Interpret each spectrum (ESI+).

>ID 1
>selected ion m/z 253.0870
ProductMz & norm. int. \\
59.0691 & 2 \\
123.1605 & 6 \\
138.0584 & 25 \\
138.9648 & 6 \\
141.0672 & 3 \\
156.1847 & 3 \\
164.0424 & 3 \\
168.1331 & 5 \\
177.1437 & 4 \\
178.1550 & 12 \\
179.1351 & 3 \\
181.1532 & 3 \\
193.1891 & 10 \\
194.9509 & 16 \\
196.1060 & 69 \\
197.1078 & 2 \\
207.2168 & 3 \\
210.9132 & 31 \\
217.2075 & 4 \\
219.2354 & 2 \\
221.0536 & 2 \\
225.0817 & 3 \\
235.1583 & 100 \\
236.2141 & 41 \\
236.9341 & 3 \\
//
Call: Unknown. Observed at 832 s.

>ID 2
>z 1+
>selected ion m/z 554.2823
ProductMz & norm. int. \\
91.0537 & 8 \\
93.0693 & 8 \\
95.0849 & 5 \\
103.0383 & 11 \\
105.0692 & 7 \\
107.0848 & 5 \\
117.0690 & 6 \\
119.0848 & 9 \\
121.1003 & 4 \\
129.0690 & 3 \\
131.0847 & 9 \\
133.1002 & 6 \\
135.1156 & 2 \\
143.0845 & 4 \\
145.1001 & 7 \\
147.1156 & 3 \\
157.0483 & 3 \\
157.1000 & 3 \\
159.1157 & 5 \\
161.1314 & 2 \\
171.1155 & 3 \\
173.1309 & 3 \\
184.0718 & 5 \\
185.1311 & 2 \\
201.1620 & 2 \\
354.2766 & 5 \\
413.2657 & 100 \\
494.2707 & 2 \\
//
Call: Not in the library, but it fragments like LPE 22:6 offset by +27.9949 = +CO. So [M+H]+ of C28H44NO8P. The scaffold is a hypothesis. Observed at 949 s.
Annotated peaks: 91.0537 C7H7+; 93.0693 C7H9+; 95.0849 C7H11+; 105.0692 C8H9+; 107.0848 C8H11+; 117.0690 C9H9+; 119.0848 C9H11+; 121.1003 C9H13+; 129.0690 C10H9+; 131.0847 C10H11+; 133.1002 C10H13+; 135.1156 C10H15+; 143.0845 C11H11+; 145.1001 C11H13+; 147.1156 C11H15+; 157.0483 C7H9O4+; 157.1000 C12H13+; 159.1157 C12H15+; 161.1314 C12H17+; 171.1155 C13H15+; 173.1309 C13H17+; 185.1311 C14H17+; 201.1620 C15H21+; 354.2766 C24H36NO+; 413.2657 C26H37O4+

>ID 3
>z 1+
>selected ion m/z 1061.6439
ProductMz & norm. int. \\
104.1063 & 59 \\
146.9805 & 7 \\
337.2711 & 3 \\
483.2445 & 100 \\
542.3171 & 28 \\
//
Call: Ion formula C52H100N2NaO14P2+; adduct and structure open. Likely class: Glycerophospholipids. Observed at 982 s.
Annotated peaks: 104.1063 C5H14NO+; 146.9805 C2H5NaO4P+

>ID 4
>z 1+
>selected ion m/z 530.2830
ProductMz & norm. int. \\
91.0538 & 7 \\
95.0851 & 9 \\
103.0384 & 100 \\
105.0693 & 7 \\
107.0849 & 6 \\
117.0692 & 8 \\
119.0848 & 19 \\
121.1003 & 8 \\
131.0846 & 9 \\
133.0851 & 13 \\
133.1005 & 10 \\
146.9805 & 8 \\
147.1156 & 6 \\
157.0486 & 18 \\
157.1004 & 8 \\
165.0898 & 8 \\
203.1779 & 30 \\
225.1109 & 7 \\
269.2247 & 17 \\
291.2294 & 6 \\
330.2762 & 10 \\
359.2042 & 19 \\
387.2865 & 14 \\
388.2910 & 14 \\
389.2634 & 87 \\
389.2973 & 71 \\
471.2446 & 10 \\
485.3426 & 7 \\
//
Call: Ion C26H45NO8P+, likely [M+H]+ of C26H44NO8P; structure open. Likely class: Glycerophospholipids. Observed at 984 s.
Annotated peaks: 91.0538 C7H7+; 95.0851 C7H11+; 103.0384 C4H7O3+; 105.0693 C8H9+; 107.0849 C8H11+; 117.0692 C9H9+; 119.0848 C9H11+; 121.1003 C9H13+; 131.0846 C10H11+; 133.0851 C6H13O3+; 133.1005 C10H13+; 147.1156 C11H15+; 157.0486 C7H9O4+; 157.1004 C12H13+; 165.0898 C10H13O2+; 203.1779 C15H23+; 225.1109 C12H17O4+; 269.2247 C20H29+; 291.2294 C19H31O2+; 330.2762 C22H36NO+; 387.2865 C25H39O3+
Possible structures for C26H44NO8P [M+H]+ (probability): 0.07 CCCCCC=CCC=CCC=CCC=CCCCC(=O)OCC(COP(=O)(O)OCCN)OC=O (in silico); 0.06 CCCCCC=CCC=CCC=CCC=CCCCC(=O)OC(COC=O)COP(=O)(O)OCCN (in silico); 0.87 not listed

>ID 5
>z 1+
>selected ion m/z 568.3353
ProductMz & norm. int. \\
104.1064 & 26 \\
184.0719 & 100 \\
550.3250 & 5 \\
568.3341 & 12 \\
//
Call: Lipid: LPC 22:6 (C30H50NO7P, [M+H]+). Observed at 986 s.
Annotated peaks: 104.1064 C5H14NO+; 184.0719 C5H15NO4P+; 550.3250 C30H49NO6P+; 568.3341 precursor

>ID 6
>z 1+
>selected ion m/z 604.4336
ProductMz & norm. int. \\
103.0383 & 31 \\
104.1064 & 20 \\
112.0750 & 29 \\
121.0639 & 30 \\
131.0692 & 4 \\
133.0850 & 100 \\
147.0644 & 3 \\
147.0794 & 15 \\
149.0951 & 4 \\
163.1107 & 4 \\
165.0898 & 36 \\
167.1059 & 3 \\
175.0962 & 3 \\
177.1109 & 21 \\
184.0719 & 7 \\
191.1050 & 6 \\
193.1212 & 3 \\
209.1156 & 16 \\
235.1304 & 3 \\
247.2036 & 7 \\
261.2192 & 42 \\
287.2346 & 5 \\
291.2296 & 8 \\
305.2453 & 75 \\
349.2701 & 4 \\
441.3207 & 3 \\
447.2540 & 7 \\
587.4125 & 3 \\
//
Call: Ion formula C32H62NO9+; adduct and structure open. Observed at 1031 s.
Annotated peaks: 103.0383 C4H7O3+; 121.0639 C8H9O+; 131.0692 C6H11O3+; 147.0794 C10H11O+; 163.1107 C11H15O+; 165.0898 C10H13O2+; 191.1050 C12H15O2+; 209.1156 C12H17O3+; 247.2036 C17H27O+; 261.2192 C18H29O+; 287.2346 C20H31O+; 291.2296 C19H31O2+; 305.2453 C20H33O2+; 447.2540 C22H39O9+

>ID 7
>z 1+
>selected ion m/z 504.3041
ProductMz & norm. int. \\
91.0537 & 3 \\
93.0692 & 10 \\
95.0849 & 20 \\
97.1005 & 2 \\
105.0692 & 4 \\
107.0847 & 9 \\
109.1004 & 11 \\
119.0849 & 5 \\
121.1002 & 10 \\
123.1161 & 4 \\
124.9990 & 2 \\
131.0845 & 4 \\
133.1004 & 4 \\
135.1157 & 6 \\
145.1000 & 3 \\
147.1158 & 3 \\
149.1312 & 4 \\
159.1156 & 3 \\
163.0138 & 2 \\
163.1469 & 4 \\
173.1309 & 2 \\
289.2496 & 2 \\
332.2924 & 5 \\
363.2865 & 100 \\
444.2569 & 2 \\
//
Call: Fragments are those of a lysophosphatidylethanolamine. Mass fits LPE 20:3, C25H46NO7P, as [M+H]+. Observed at 1048 s.
Annotated peaks: 93.0692 C7H9+; 95.0849 C7H11+; 105.0692 C8H9+; 107.0847 C8H11+; 109.1004 C8H13+; 119.0849 C9H11+; 121.1002 C9H13+; 123.1161 C9H15+; 135.1157 C10H15+; 163.1469 C12H19+; 332.2924 C22H38NO+; 363.2865 C23H39O3+

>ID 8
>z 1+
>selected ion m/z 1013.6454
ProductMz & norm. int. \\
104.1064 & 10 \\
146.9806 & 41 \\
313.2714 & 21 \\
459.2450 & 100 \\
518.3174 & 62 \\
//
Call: Ion formula C48H100N2NaO14P2+; adduct and structure open. Likely class: Glycerophospholipids. Observed at 1057 s.
Annotated peaks: 104.1064 C5H14NO+; 146.9806 C2H5NaO4P+; 518.3174 C24H50NNaO7P+

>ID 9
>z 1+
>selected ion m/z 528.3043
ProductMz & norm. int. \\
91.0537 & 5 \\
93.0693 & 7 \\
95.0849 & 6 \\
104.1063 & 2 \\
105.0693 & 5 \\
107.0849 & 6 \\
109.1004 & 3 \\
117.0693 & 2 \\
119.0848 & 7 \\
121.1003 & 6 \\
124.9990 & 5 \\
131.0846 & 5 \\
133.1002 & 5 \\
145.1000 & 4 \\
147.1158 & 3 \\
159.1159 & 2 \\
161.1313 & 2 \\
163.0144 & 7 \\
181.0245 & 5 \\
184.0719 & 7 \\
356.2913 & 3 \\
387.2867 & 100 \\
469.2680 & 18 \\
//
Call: Ion formula C27H47NO7P+; adduct and structure open. Likely class: Glycerophospholipids. Observed at 1089 s.
Annotated peaks: 91.0537 C7H7+; 93.0693 C7H9+; 95.0849 C7H11+; 105.0693 C8H9+; 107.0849 C8H11+; 119.0848 C9H11+; 121.1003 C9H13+; 124.9990 C2H6O4P+; 131.0846 C10H11+; 133.1002 C10H13+; 163.0144 C5H8O4P+; 181.0245 C5H10O5P+; 184.0719 C5H15NO4P+; 387.2867 C25H39O3+; 469.2680 C25H42O6P+

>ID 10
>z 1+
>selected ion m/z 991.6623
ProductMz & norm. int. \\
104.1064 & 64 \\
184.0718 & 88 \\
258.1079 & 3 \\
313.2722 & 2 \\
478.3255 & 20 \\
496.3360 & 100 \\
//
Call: Ion formula C48H101N2O14P2+; adduct and structure open. Likely class: Glycerophospholipids. Observed at 1112 s.
Annotated peaks: 104.1064 C5H14NO+; 184.0718 C5H15NO4P+; 478.3255 C24H49NO6P+; 496.3360 C24H51NO7P+

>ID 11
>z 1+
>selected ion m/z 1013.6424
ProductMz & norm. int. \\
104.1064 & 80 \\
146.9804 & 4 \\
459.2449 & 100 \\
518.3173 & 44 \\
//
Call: Ion formula C48H100N2NaO14P2+; adduct and structure open. Likely class: Glycerophospholipids. Observed at 1113 s.
Annotated peaks: 104.1064 C5H14NO+; 146.9804 C2H5NaO4P+; 518.3173 C24H50NNaO7P+

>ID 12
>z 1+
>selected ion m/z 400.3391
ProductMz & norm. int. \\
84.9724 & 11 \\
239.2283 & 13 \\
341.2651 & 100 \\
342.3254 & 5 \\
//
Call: Ion formula C23H46NO4+; adduct and structure open. Likely class: Fatty Acyls. Observed at 1144 s.
Annotated peaks: 341.2651 C20H37O4+

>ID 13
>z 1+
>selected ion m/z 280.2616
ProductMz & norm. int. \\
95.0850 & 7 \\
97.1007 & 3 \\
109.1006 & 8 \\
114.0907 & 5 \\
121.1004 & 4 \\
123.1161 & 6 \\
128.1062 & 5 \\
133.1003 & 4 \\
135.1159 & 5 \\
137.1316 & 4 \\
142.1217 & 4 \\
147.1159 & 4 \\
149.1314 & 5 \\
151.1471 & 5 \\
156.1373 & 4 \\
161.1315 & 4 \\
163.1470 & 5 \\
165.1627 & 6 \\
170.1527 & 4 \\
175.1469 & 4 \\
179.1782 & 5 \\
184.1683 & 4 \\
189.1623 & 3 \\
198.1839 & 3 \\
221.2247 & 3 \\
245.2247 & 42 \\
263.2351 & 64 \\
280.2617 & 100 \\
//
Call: Ion formula C18H34NO+; adduct and structure open. Likely class: Fatty Acyls. Observed at 1171 s.
Annotated peaks: 95.0850 C7H11+; 97.1007 C7H13+; 109.1006 C8H13+; 114.0907 C6H12NO+; 121.1004 C9H13+; 123.1161 C9H15+; 128.1062 C7H14NO+; 133.1003 C10H13+; 135.1159 C10H15+; 137.1316 C10H17+; 142.1217 C8H16NO+; 147.1159 C11H15+; 149.1314 C11H17+; 151.1471 C11H19+; 156.1373 C9H18NO+; 163.1470 C12H19+; 165.1627 C12H21+; 170.1527 C10H20NO+; 179.1782 C13H23+; 184.1683 C11H22NO+; 198.1839 C12H24NO+; 221.2247 C16H29+; 245.2247 C18H29+; 263.2351 C18H31O+; 280.2617 precursor

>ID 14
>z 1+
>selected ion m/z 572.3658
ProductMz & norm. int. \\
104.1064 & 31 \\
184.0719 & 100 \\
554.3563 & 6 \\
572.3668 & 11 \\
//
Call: Fragments are those of a lysophosphatidylcholine. Mass fits LPC 22:4, C30H54NO7P, as [M+H]+. Observed at 1181 s.
Annotated peaks: 104.1064 C5H14NO+; 184.0719 C5H15NO4P+; 554.3563 C30H53NO6P+; 572.3668 precursor

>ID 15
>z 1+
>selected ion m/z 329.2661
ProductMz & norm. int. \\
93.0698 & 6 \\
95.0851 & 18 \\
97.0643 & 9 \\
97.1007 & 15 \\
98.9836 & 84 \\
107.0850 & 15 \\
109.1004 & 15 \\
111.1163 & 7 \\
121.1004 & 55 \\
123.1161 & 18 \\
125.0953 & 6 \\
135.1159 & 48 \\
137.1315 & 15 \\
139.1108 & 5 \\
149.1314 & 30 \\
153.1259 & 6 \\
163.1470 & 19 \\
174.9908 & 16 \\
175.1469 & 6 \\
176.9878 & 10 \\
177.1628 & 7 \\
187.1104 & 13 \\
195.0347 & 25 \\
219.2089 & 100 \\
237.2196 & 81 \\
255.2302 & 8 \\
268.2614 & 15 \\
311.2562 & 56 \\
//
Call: Ion C19H37O4+, likely [M+H]+ of C19H36O4; structure open. Likely class: Glycerolipids. Observed at 1191 s.
Annotated peaks: 93.0698 C7H9+; 95.0851 C7H11+; 97.0643 C6H9O+; 97.1007 C7H13+; 107.0850 C8H11+; 109.1004 C8H13+; 111.1163 C8H15+; 121.1004 C9H13+; 123.1161 C9H15+; 125.0953 C8H13O+; 135.1159 C10H15+; 137.1315 C10H17+; 139.1108 C9H15O+; 149.1314 C11H17+; 153.1259 C10H17O+; 163.1470 C12H19+; 175.1469 C13H19+; 177.1628 C13H21+; 219.2089 C16H27+; 237.2196 C16H29O+; 255.2302 C16H31O2+; 311.2562 C19H35O3+

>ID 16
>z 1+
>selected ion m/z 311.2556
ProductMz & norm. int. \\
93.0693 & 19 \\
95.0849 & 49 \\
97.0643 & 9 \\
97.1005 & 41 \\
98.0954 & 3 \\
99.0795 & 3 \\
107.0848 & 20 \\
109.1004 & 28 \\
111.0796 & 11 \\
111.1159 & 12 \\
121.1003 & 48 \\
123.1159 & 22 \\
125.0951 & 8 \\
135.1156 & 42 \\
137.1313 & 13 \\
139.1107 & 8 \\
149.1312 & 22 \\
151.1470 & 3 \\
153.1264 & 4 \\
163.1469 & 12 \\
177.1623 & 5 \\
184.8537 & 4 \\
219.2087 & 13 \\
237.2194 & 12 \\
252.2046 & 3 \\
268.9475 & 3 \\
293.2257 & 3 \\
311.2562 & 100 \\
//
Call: Ion formula C19H35O3+; adduct and structure open. May be an in-source fragment of scan 15. Observed at 1192 s.
Annotated peaks: 93.0693 C7H9+; 95.0849 C7H11+; 97.0643 C6H9O+; 97.1005 C7H13+; 99.0795 C6H11O+; 107.0848 C8H11+; 109.1004 C8H13+; 111.0796 C7H11O+; 111.1159 C8H15+; 121.1003 C9H13+; 123.1159 C9H15+; 125.0951 C8H13O+; 135.1156 C10H15+; 137.1313 C10H17+; 139.1107 C9H15O+; 149.1312 C11H17+; 151.1470 C11H19+; 153.1264 C10H17O+; 163.1469 C12H19+; 177.1623 C13H21+; 219.2087 C16H27+; 237.2194 C16H29O+; 311.2562 precursor

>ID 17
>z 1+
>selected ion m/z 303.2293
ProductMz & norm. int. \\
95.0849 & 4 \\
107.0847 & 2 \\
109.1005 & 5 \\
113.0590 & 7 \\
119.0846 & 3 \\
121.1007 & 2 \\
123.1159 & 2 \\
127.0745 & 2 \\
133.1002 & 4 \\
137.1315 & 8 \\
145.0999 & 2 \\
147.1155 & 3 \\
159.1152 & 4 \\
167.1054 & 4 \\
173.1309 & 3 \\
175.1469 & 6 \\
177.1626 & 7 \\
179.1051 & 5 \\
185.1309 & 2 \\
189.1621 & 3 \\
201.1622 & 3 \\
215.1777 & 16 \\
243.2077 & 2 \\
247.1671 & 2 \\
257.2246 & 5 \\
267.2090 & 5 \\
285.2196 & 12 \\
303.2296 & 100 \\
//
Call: Ion formula C20H31O2+; adduct and structure open. Observed at 1200 s.
Annotated peaks: 95.0849 C7H11+; 107.0847 C8H11+; 109.1005 C8H13+; 113.0590 C6H9O2+; 119.0846 C9H11+; 121.1007 C9H13+; 123.1159 C9H15+; 127.0745 C7H11O2+; 133.1002 C10H13+; 137.1315 C10H17+; 145.0999 C11H13+; 147.1155 C11H15+; 159.1152 C12H15+; 167.1054 C10H15O2+; 173.1309 C13H17+; 175.1469 C13H19+; 177.1626 C13H21+; 179.1051 C11H15O2+; 185.1309 C14H17+; 189.1621 C14H21+; 201.1622 C15H21+; 215.1777 C16H23+; 247.1671 C16H23O2+; 257.2246 C19H29+; 267.2090 C20H27+; 285.2196 C20H29O+; 303.2296 precursor
Possible structures for C20H30O2 [M+H]+ (probability): 0.11 CC(C=CC1=C(C)CCCC1(C)C)=CC=CC(C)C(=O)CO (in silico); 0.89 not listed

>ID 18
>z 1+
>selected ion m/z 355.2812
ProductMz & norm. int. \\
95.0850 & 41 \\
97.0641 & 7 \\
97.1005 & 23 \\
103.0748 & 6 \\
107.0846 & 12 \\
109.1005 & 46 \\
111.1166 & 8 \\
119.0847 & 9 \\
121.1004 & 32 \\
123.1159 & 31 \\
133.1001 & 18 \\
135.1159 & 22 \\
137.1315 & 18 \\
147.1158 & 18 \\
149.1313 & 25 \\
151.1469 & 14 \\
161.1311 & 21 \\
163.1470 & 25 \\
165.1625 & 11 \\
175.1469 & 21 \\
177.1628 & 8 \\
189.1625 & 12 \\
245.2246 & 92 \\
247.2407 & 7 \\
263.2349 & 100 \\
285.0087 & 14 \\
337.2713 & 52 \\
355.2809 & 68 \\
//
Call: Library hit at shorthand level: MG 18:2 | C21H38O4 | [M+H]+. Belongs to monoacylglycerol. Observed at 1287 s.
Annotated peaks: 95.0850 C7H11+; 97.0641 C6H9O+; 97.1005 C7H13+; 107.0846 C8H11+; 109.1005 C8H13+; 111.1166 C8H15+; 119.0847 C9H11+; 121.1004 C9H13+; 123.1159 C9H15+; 133.1001 C10H13+; 135.1159 C10H15+; 137.1315 C10H17+; 147.1158 C11H15+; 149.1313 C11H17+; 151.1469 C11H19+; 161.1311 C12H17+; 163.1470 C12H19+; 165.1625 C12H21+; 175.1469 C13H19+; 177.1628 C13H21+; 189.1625 C14H21+; 245.2246 C18H29+; 247.2407 C18H31+; 263.2349 C18H31O+; 337.2713 C21H37O3+; 355.2809 precursor

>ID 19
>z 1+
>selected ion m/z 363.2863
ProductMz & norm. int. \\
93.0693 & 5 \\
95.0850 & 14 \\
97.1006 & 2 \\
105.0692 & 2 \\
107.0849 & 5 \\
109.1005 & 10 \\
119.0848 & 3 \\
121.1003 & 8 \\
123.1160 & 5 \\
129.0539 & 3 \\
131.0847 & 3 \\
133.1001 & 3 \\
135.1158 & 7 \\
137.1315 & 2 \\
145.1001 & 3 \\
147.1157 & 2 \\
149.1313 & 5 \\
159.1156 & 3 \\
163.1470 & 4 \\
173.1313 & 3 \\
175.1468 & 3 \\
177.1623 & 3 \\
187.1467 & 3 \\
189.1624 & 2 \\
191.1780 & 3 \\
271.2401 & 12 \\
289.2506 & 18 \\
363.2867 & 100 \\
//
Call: Ion formula C23H39O3+; adduct and structure open. Likely class: Glycerolipids. Observed at 1368 s.
Annotated peaks: 93.0693 C7H9+; 95.0850 C7H11+; 97.1006 C7H13+; 105.0692 C8H9+; 107.0849 C8H11+; 109.1005 C8H13+; 119.0848 C9H11+; 121.1003 C9H13+; 123.1160 C9H15+; 129.0539 C6H9O3+; 131.0847 C10H11+; 133.1001 C10H13+; 135.1158 C10H15+; 137.1315 C10H17+; 145.1001 C11H13+; 147.1157 C11H15+; 149.1313 C11H17+; 159.1156 C12H15+; 163.1470 C12H19+; 173.1313 C13H17+; 175.1468 C13H19+; 177.1623 C13H21+; 187.1467 C14H19+; 189.1624 C14H21+; 191.1780 C14H23+; 271.2401 C20H31+; 289.2506 C20H33O+; 363.2867 precursor

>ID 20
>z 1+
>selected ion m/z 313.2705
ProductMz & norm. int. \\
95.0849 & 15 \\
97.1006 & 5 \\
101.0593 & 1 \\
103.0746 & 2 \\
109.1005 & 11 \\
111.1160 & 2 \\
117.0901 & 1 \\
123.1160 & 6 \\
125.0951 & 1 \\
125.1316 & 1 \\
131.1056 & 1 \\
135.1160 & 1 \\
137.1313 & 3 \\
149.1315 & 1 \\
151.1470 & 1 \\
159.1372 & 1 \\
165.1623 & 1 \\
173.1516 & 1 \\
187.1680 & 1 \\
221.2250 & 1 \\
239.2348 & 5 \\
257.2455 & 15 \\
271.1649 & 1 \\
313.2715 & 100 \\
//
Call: Ion formula C19H37O3+; adduct and structure open. Likely class: Glycerolipids. Observed at 1424 s.
Annotated peaks: 95.0849 C7H11+; 97.1006 C7H13+; 103.0746 C5H11O2+; 109.1005 C8H13+; 111.1160 C8H15+; 117.0901 C6H13O2+; 123.1160 C9H15+; 125.1316 C9H17+; 135.1160 C10H15+; 137.1313 C10H17+; 149.1315 C11H17+; 151.1470 C11H19+; 165.1623 C12H21+; 173.1516 C10H21O2+; 187.1680 C11H23O2+; 221.2250 C16H29+; 239.2348 C16H31O+; 257.2455 C16H33O2+; 313.2715 precursor

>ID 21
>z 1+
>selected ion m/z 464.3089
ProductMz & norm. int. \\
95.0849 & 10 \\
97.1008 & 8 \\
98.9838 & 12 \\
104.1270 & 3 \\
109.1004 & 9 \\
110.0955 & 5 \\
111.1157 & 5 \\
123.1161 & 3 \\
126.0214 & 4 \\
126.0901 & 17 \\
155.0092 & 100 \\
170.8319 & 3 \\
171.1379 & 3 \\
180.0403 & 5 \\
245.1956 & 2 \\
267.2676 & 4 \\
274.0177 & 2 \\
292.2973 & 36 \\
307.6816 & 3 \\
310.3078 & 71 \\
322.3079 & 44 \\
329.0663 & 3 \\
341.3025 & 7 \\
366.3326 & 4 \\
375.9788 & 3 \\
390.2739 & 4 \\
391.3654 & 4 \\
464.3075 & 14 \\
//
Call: Ion formula C23H47NO6P+; adduct and structure open. Likely class: Glycerophospholipids. Observed at 1425 s.
Annotated peaks: 95.0849 C7H11+; 97.1008 C7H13+; 98.9838 H4O4P+; 109.1004 C8H13+; 110.0955 C7H12N+; 111.1157 C8H15+; 126.0901 C7H12NO+; 155.0092 C3H8O5P+; 180.0403 C5H11NO4P+; 292.2973 C20H38N+; 310.3078 C20H40NO+; 322.3079 C21H40NO+; 341.3025 C21H41O3+; 390.2739 C20H41NO4P+; 464.3075 precursor

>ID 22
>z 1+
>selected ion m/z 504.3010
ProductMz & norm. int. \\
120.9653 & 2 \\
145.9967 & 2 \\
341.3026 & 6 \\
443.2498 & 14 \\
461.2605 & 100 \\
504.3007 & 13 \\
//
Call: Lipid LPE 18:0 (C23H48NO7P, [M+Na]+); chains and positions are not fixed. Observed at 1429 s.
Annotated peaks: 341.3026 C21H41O3+; 443.2498 C21H41NaO6P+; 461.2605 C21H43NaO7P+; 504.3007 precursor

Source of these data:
Source: Mus musculus
Study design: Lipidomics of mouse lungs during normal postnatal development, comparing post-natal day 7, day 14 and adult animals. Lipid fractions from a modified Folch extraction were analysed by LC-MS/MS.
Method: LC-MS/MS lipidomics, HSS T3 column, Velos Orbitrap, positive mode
Strain: C57BL/6J
Material: lung
Project: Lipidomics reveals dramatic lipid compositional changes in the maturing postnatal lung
Keywords: lipidomics, metabolomics, lung, development, proteomics
